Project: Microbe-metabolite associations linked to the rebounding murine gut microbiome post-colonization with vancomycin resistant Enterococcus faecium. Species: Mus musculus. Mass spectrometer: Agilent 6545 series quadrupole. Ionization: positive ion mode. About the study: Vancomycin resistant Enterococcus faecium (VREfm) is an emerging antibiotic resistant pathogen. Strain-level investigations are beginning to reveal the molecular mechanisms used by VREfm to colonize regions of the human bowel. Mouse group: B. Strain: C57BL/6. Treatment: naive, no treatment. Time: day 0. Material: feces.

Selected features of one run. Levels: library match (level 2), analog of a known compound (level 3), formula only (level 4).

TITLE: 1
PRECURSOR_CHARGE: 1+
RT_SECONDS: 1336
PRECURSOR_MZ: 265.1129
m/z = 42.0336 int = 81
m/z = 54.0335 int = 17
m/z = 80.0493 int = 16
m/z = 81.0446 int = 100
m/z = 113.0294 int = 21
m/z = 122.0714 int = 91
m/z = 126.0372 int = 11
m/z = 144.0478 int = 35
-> [M]+ of Thiamine (C12H17N4OS); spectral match. Cc1ncc(C[n+]2csc(CCO)c2C)c(=N)[nH]1 No standard was run, so an isomer is possible. Compound class: Diazines.
Peak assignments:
42.0336: C2H4N+
54.0335: C3H4N+
80.0493: C5H6N+ (loss of C7H11N3OS)
81.0446: C4H5N2+ (loss of C8H12N2OS)
122.0714: C6H8N3+ (piece *Cc1cnc(C)[nH]c1=N)
126.0372: C6H8NS+ (loss of C6H9N3O)
144.0478: C6H10NOS+ (loss of C6H7N3)

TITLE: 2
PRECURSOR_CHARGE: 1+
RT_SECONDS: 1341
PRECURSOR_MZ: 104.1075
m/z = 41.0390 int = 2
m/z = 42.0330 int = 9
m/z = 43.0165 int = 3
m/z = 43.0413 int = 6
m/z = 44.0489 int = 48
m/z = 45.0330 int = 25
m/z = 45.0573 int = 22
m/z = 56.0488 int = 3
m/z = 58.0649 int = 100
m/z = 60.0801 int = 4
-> Putatively Choline (C5H14NO, [M]+): C[N+](C)(C)CCO. Belongs to Organic nitrogen compounds / Organonitrogen compounds.
Peak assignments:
42.0330: C2H4N+ (loss of C3H10O)
44.0489: C2H6N+ (loss of C3H8O)
45.0330: C2H5O+ (loss of C3H9N)
56.0488: C3H6N+ (loss of C2H8O)
58.0649: C3H8N+ dimethyliminium
60.0801: C3H10N+ protonated trimethylamine

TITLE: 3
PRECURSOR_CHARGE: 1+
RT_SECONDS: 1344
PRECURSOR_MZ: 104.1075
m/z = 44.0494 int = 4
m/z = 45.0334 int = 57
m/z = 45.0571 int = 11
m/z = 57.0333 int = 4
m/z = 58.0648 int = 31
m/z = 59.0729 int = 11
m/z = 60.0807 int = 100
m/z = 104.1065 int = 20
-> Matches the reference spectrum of Choline. Formula C5H14NO, ion [M]+, structure C[N+](C)(C)CCO. Compound class: Organonitrogen compounds.
Peak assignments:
44.0494: C2H6N+ (loss of C3H8O)
45.0334: C2H5O+ (loss of C3H9N)
58.0648: C3H8N+ dimethyliminium
60.0807: C3H10N+ protonated trimethylamine
104.1065: C5H14NO+ precursor

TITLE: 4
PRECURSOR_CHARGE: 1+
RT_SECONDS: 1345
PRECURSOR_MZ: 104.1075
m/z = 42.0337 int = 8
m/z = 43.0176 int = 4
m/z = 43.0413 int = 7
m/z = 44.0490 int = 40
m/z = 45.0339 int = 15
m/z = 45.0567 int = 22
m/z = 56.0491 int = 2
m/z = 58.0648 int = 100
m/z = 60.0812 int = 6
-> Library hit: Choline; C5H14NO; [M]+; [N+](C)(C)(C)CCO. Class: Organonitrogen compounds.
Peak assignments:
42.0337: C2H4N+ (loss of C3H10O)
43.0176: C2H3O+ (loss of C3H11N)
44.0490: C2H6N+ (loss of C3H8O)
45.0339: C2H5O+ (loss of C3H9N)
56.0491: C3H6N+ (loss of C2H8O)
58.0648: C3H8N+ dimethyliminium
60.0812: C3H10N+ protonated trimethylamine

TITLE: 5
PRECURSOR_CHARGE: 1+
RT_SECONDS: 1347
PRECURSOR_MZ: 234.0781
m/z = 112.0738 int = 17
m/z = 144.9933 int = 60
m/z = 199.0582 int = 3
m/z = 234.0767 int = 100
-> C7H17NNaO4S+; most likely C7H17NO4S as [M+Na]+. No structure assigned. Likely class: Organic sulfonic acids and derivatives.
Possible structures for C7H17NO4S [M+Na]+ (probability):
C[N+](C)(CCO)CCCS(=O)(=O)[O-], p=0.54
other, p=0.46
Peak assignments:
112.0738: C4H11NNaO+ (loss of C3H6O3S)
144.9933: C3H6NaO3S+ (loss of C4H11NO)
234.0767: C7H17NNaO4S+ precursor

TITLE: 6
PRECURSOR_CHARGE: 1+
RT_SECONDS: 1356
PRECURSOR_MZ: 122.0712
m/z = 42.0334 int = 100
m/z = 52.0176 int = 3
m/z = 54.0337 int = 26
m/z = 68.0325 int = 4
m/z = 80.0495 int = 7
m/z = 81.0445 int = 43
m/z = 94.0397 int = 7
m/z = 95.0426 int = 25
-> Best ion formula, uncertain: C6H8N3+.
Peak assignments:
42.0334: C2H4N+ (loss of C4H4N2)
54.0337: C3H4N+ (loss of C3H4N2)
80.0495: C5H6N+ (loss of CH2N2)
81.0445: C4H5N2+ (loss of C2H3N)
94.0397: C4H4N3+ (loss of C2H4)

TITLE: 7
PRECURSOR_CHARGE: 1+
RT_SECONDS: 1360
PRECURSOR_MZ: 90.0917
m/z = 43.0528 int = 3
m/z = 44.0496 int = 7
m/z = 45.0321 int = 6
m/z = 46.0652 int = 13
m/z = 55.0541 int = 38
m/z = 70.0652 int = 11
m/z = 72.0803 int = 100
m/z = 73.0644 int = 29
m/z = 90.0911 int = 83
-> C4H12NO+; most likely C4H11NO as [M+H]+. No structure assigned. Likely class: Organonitrogen compounds.
Possible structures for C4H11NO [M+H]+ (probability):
Dimethylethanolamine, CN(C)CCO, p=0.40
4-Amino-1-butanol, NCCCCO, p=0.09
3-aminobutan-2-ol, CC(N)C(C)O, p=0.04
other, p=0.47
Peak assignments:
44.0496: C2H6N+ (loss of C2H6O)
46.0652: C2H8N+ (loss of C2H4O)
55.0541: C4H7+ (loss of H2O + NH3)
72.0803: C4H10N+ (loss of H2O)
73.0644: C4H9O+ (loss of NH3)
90.0911: C4H12NO+ precursor

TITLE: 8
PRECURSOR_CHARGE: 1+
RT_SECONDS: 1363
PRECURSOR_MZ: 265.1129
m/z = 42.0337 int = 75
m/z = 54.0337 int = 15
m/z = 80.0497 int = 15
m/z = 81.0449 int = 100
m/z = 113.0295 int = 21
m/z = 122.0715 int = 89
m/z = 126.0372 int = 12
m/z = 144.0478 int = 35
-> C12H17N4OS, seen as [M]+. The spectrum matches Thiamine, Cc1ncc(C[n+]2csc(CCO)c2C)c(=N)[nH]1 (MSI level 2). Belongs to Organoheterocyclic compounds / Diazines.
Peak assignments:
42.0337: C2H4N+
54.0337: C3H4N+
80.0497: C5H6N+ (loss of C7H11N3OS)
81.0449: C4H5N2+ (loss of C8H12N2OS)
122.0715: C6H8N3+ (piece *Cc1cnc(C)[nH]c1=N)
126.0372: C6H8NS+ (loss of C6H9N3O)
144.0478: C6H10NOS+ (loss of C6H7N3)

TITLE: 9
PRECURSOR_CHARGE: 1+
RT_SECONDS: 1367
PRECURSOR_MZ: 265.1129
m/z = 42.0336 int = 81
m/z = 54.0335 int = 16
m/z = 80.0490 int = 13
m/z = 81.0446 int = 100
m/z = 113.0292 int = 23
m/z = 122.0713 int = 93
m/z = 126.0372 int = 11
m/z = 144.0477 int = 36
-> C12H17N4OS, seen as [M]+. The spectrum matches Thiamine, Cc1ncc(C[n+]2csc(CCO)c2C)c(=N)[nH]1 (MSI level 2). A positional isomer or stereoisomer could give the same spectrum. (Diazines).
Peak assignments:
42.0336: C2H4N+
54.0335: C3H4N+
80.0490: C5H6N+ (loss of C7H11N3OS)
81.0446: C4H5N2+ (loss of C8H12N2OS)
122.0713: C6H8N3+ (piece *Cc1cnc(C)[nH]c1=N)
126.0372: C6H8NS+ (loss of C6H9N3O)
144.0477: C6H10NOS+ (loss of C6H7N3)

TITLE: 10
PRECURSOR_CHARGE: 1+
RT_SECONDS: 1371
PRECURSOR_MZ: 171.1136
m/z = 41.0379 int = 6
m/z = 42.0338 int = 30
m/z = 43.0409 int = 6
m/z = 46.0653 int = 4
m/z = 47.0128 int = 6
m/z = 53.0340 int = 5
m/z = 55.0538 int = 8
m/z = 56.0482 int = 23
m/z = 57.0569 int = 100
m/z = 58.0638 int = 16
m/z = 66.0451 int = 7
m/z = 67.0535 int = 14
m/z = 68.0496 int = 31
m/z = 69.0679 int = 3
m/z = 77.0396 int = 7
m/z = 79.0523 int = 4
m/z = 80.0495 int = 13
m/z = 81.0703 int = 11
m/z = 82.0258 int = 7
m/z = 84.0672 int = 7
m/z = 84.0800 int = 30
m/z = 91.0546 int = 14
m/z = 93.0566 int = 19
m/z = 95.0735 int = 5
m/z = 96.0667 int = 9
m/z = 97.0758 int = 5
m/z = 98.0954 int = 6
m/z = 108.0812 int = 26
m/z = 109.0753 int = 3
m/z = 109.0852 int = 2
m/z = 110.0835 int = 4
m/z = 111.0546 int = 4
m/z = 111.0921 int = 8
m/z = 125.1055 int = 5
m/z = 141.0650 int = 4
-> Ion formula C8H15N2O2+; adduct and structure open.
Peak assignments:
41.0379: C3H5+ (loss of C5H10N2O2)
42.0338: C2H4N+ (loss of C6H11NO2)
46.0653: C2H8N+ (loss of C6H7NO2)
47.0128: CH3O2+ (loss of C7H12N2)
55.0538: C4H7+ (loss of C4H8N2O2)
67.0535: C5H7+ (loss of C3H8N2O2)
68.0496: C4H6N+ (loss of C4H9NO2)
80.0495: C5H6N+ (loss of C3H9NO2)
81.0703: C6H9+ (loss of C2H6N2O2)
84.0800: C5H10N+ (loss of C3H5NO2)
91.0546: C7H7+ (loss of CH8N2O2)
93.0566: C6H7N+•
97.0758: C5H9N2+ (loss of C3H6O2)
98.0954: C6H12N+ (loss of C2H3NO2)
108.0812: C7H10N+ (loss of CH5NO2)
111.0921: C6H11N2+ (loss of C2H4O2)
141.0650: C6H9N2O2+ (loss of C2H6)

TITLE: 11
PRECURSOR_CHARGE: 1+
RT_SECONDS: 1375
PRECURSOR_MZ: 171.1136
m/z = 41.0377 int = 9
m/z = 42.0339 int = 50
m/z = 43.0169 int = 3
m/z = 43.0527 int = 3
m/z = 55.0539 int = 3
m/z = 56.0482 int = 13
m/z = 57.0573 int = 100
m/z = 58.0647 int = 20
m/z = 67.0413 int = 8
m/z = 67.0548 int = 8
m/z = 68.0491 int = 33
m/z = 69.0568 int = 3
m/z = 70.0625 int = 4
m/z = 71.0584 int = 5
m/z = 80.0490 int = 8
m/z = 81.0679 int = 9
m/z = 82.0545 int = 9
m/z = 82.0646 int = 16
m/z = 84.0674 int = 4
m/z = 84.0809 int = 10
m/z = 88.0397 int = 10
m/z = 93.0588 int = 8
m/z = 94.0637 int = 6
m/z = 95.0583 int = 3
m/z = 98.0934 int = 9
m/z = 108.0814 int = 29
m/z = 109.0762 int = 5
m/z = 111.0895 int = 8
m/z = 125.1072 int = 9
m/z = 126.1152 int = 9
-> Ion formula C8H15N2O2+; adduct and structure open.
Peak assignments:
41.0377: C3H5+ (loss of C5H10N2O2)
42.0339: C2H4N+ (loss of C6H11NO2)
58.0647: C3H8N+ (loss of C5H7NO2)
67.0548: C5H7+ (loss of C3H8N2O2)
68.0491: C4H6N+ (loss of C4H9NO2)
80.0490: C5H6N+ (loss of C3H9NO2)
82.0646: C5H8N+ (loss of C3H7NO2)
84.0809: C5H10N+ (loss of C3H5NO2)
88.0397: C3H6NO2+ (loss of C5H9N)
108.0814: C7H10N+ (loss of CH5NO2)
109.0762: C6H9N2+ (loss of C2H6O2)
125.1072: C7H13N2+ (loss of CH2O2)

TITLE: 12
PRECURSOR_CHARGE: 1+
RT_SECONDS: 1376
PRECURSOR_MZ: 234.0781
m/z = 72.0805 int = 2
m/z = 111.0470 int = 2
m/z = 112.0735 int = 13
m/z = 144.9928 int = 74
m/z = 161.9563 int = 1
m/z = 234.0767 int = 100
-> C7H17NNaO4S+; most likely C7H17NO4S as [M+Na]+. No structure assigned. Likely class: Organic sulfonic acids and derivatives.
Possible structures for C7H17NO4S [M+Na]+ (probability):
C[N+](C)(CCO)CCCS(=O)(=O)[O-], p=0.54
other, p=0.46
Peak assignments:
112.0735: C4H11NNaO+ (loss of C3H6O3S)
144.9928: C3H6NaO3S+ (loss of C4H11NO)
234.0767: C7H17NNaO4S+ precursor
